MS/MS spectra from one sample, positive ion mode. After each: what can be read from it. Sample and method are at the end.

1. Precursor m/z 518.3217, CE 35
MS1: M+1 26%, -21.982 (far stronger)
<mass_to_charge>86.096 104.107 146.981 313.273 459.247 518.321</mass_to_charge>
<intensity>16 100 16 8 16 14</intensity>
<annotation>"C5H12N+" "C5H14NO+" "C2H5NaO4P+" "C19H37O3+" "C21H41NaO7P+ (loss of C3H9N)" "C24H50NNaO7P+ (precursor)"</annotation>
C24H50NO7P, seen as [M+Na]+: LPC 16:0. Retention 792 s.

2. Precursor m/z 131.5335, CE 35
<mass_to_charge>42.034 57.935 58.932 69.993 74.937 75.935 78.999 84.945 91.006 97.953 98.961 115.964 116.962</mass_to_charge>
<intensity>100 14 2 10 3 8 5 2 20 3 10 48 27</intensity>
Unassigned. Retention 785 s.

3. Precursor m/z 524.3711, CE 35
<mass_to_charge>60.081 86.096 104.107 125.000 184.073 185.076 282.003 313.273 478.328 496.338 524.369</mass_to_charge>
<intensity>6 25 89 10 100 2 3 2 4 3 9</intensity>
<annotation>"C3H10N+" "C5H12N+" "C5H14NO+" "C2H6O4P+" "C5H15NO4P+" "" "" "" "" "" "C26H55NO7P+ (precursor)"</annotation>
LPC 18:0, C26H55NO7P, [M]+ (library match). Retention 790 s.

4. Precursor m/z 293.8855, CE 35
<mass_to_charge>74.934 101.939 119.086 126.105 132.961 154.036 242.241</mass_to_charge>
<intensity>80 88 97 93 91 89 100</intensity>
No annotation. Retention 784 s.

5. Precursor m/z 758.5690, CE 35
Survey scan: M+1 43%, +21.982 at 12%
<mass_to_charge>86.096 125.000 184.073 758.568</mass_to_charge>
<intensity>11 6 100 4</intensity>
<annotation>"C5H12N+" "C2H6O4P+" "C5H15NO4P+" "C42H81NO8P+ (precursor)"</annotation>
Lipid PC 34:2 (C42H80NO8P, [M+H]+); chains and positions are not fixed. Estimated probability 0.98. Retention 792 s.

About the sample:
Organism or sample type: Homo sapiens
Acquired on: Thermo Orbitrap Fusion Lumos Tribrid
Sample metadata: time: day 28 after CAR T infusion; clinical group: leukemia, long-term responder to CD19 CAR T therapy; method: reversed-phase positive; treatment: CD19 CAR T cell therapy; material: bone marrow serum; outcome: Long-term responders
Study: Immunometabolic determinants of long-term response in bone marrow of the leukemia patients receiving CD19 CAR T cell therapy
